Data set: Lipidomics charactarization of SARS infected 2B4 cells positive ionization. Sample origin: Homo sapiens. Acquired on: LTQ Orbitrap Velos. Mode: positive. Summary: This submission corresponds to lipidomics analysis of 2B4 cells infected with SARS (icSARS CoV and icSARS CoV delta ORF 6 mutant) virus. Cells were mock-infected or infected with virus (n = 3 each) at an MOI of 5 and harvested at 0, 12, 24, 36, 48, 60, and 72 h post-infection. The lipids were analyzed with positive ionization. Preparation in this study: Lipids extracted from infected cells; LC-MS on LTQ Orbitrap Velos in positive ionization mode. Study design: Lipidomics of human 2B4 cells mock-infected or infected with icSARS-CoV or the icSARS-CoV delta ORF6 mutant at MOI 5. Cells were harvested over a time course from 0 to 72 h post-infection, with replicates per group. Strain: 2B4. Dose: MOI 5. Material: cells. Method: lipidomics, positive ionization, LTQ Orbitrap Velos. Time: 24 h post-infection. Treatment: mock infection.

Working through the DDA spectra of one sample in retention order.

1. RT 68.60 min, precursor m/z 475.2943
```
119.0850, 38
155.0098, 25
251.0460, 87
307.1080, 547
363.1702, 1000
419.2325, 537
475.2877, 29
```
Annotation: Main product ions: 419.2325 C24H36O4P+, 363.1702 C20H28O4P+, 307.1080 C16H20O4P+, 251.0460 C12H12O4P+. Ion C28H44O4P+, likely [M+H]+ of C28H43O4P; structure open.
Ranked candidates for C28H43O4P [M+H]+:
  bis(2,4-ditert-butylphenyl) hydrogen phosphate, CC(C)(C)c1ccc(OP(=O)(O)Oc2ccc(C(C)(C)C)cc2C(C)(C)C)c(C(C)(C)C)c1 35%
  something else 65%

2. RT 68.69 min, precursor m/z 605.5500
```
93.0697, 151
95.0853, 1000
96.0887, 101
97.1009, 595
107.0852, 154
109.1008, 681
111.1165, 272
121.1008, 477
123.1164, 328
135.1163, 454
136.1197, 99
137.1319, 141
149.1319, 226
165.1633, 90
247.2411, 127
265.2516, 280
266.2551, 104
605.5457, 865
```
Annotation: Peaks explained: 109.1008 C8H13+, 95.0853 C7H11+. Ion formula C39H73O4+; adduct and structure open. Class: Glycerolipids.

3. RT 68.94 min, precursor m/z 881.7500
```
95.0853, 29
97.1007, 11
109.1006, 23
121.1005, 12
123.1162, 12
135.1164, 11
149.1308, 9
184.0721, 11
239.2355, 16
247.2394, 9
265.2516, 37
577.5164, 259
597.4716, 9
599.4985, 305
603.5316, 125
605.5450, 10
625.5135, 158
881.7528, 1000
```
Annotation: Assigned ions: 625.5135 C39H70NaO4+, 265.2516 C18H33O+. Ion C55H102NaO6+, likely [M+Na]+ of C55H102O6; structure open.

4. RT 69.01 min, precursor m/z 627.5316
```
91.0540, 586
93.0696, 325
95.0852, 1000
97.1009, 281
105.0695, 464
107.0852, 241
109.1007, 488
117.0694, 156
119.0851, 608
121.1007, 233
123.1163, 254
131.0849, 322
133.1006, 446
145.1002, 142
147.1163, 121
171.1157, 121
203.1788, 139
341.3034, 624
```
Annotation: Fragment formulas: 341.3034 C21H41O3+, 119.0851 C9H11+, 95.0852 C7H11+, 91.0540 C7H7+. Ion C41H71O4+, likely [M+H-H2O]+ of C41H72O5; structure open. Class: Glycerolipids.

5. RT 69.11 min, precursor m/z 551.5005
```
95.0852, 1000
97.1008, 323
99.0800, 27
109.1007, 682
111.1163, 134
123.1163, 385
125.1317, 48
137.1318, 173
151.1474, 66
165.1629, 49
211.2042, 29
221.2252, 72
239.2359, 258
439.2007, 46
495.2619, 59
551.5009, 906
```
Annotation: Fragments: 109.1007 C8H13+, 95.0852 C7H11+. Ion formula C35H67O4+; adduct and structure open. Class: Glycerolipids.

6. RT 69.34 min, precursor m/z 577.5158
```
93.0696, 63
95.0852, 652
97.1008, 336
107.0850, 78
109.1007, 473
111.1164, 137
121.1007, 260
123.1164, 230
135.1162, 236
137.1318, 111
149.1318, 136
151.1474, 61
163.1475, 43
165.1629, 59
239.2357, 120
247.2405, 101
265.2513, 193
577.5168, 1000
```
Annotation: Peaks explained: 135.1162 C10H15+, 123.1164 C9H15+, 121.1007 C9H13+, 109.1007 C8H13+, 97.1008 C7H13+, 95.0852 C7H11+. Ion formula C37H69O4+; adduct and structure open.

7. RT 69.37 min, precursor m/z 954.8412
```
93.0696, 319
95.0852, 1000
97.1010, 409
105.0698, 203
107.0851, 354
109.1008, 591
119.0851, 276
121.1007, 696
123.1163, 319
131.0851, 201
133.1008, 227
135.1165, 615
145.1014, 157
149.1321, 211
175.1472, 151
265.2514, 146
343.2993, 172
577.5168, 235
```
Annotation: Assigned ions: 135.1165 C10H15+, 121.1007 C9H13+, 95.0852 C7H11+. Best ion formula, uncertain: C61H112NO6+.

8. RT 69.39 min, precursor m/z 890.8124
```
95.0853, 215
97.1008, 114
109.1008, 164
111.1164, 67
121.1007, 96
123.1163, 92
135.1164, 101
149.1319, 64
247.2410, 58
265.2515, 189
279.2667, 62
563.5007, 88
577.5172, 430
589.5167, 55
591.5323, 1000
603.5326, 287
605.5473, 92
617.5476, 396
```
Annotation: Fragment formulas: 591.5323 C38H71O4+, 577.5172 C37H69O4+. [M+NH4]+ of TG 53:2, C56H104O6 (rule-based lipid annotation).

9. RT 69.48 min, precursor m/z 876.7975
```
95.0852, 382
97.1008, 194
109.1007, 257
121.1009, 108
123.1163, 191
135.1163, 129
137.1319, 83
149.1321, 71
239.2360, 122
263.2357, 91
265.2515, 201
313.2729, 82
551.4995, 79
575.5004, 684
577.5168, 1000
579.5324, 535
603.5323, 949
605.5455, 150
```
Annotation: Fragments: 603.5323 C39H71O4+, 577.5168 C37H69O4+, 575.5004 C37H67O4+. Lipid: TG 52:2 (C55H102O6, [M+NH4]+). Sum composition; the individual chains are not resolved.

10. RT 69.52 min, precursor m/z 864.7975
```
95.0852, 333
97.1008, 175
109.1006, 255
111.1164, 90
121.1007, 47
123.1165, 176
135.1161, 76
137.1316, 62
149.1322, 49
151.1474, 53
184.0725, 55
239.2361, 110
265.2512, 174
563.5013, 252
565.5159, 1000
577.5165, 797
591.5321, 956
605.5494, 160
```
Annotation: Assigned ions: 591.5321 C38H71O4+, 577.5165 C37H69O4+, 565.5159 C36H69O4+. Level 3: TG 51:1 | C54H102O6 | [M+NH4]+. Sum composition; the individual chains are not resolved.

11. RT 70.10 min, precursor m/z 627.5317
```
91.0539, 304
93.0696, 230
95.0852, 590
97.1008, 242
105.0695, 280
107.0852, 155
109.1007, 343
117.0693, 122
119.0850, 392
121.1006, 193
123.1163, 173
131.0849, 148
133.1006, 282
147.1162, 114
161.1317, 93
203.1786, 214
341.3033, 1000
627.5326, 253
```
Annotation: Main product ions: 341.3033 C21H41O3+, 119.0850 C9H11+, 109.1007 C8H13+, 95.0852 C7H11+. Ion C41H71O4+, likely [M+H-H2O]+ of C41H72O5; structure open.

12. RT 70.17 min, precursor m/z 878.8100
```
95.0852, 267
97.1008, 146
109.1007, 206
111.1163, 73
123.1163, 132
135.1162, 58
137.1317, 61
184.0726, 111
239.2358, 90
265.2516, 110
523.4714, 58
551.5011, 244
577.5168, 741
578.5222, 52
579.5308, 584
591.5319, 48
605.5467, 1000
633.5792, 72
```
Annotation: Main product ions: 605.5467 C39H73O4+, 579.5308 C37H71O4+, 577.5168 C37H69O4+. Lipid: TG 52:1 (C55H104O6, [M+NH4]+).

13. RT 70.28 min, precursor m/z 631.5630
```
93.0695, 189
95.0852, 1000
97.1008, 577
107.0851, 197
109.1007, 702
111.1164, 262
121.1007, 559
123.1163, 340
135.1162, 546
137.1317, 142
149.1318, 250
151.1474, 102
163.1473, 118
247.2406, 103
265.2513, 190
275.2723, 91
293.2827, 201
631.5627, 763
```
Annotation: Main product ions: 135.1162 C10H15+, 123.1163 C9H15+, 121.1007 C9H13+, 109.1007 C8H13+, 97.1008 C7H13+, 95.0852 C7H11+. Best ion formula, uncertain: C41H75O4+.

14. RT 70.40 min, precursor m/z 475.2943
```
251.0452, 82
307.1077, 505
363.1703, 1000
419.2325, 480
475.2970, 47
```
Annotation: Fragment formulas: 419.2325 C24H36O4P+, 363.1703 C20H28O4P+, 307.1077 C16H20O4P+. Ion C28H44O4P+, likely [M+H]+ of C28H43O4P; structure open.
Ranked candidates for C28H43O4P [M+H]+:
  bis(2,4-ditert-butylphenyl) hydrogen phosphate, CC(C)(C)c1ccc(OP(=O)(O)Oc2ccc(C(C)(C)C)cc2C(C)(C)C)c(C(C)(C)C)c1 35%
  something else 65%

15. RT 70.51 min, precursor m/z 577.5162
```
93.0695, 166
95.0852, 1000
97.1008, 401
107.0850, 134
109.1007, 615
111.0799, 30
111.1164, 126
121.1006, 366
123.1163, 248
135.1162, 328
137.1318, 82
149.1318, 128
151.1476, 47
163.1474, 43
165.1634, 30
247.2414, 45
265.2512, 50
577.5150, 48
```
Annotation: Assigned ions: 135.1162 C10H15+, 123.1163 C9H15+, 121.1006 C9H13+, 109.1007 C8H13+, 97.1008 C7H13+, 95.0852 C7H11+. Ion formula C37H69O4+; adduct and structure open.

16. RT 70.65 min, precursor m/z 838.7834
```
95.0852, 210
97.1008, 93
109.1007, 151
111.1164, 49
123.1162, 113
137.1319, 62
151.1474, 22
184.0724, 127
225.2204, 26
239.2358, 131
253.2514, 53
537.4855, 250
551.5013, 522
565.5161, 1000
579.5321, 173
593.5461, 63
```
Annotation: Assigned ions: 565.5161 C36H69O4+, 551.5013 C35H67O4+, 537.4855 C34H65O4+, 95.0852 C7H11+. Lipid: TG 49:0 (C52H100O6, [M+NH4]+).

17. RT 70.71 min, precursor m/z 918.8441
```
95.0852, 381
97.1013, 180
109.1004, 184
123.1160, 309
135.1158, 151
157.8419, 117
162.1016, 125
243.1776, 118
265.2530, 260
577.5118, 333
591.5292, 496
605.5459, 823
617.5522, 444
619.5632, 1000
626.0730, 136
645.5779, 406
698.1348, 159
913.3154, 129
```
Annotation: Assigned ions: 645.5779 C42H77O4+, 619.5632 C40H75O4+, 605.5459 C39H73O4+, 95.0852 C7H11+. Lipid: TG 55:2 (C58H108O6, [M+NH4]+). Sum composition; the individual chains are not resolved.

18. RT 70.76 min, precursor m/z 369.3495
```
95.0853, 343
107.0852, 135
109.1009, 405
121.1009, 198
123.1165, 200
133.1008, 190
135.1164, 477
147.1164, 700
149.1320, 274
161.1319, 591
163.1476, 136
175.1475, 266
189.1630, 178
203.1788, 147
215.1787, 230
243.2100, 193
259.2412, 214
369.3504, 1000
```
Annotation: Ion formula C27H45+; adduct and structure open. Class: Steroids and steroid derivatives.

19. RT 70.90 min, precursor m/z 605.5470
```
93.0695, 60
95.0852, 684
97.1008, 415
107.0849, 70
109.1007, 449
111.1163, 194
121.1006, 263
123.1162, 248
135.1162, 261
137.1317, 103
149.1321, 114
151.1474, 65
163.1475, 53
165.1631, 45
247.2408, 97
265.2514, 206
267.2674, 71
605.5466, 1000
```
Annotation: Main product ions: 121.1006 C9H13+, 109.1007 C8H13+, 97.1008 C7H13+, 95.0852 C7H11+. Ion C39H73O4+, likely [M+H-H2O]+ of C39H74O5; structure open.

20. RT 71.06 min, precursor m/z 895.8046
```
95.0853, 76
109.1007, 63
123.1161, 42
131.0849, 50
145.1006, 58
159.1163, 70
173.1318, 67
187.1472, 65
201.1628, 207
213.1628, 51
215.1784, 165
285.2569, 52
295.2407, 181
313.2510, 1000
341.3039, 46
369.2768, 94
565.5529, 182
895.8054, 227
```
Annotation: Main product ions: 565.5529 C37H73O3+, 369.2768 C25H37O2+, 313.2510 C22H33O+, 295.2407 C22H31+, 215.1784 C16H23+, 201.1628 C15H21+. Ion C59H107O5+, likely [M+H]+ of C59H106O5; structure open.
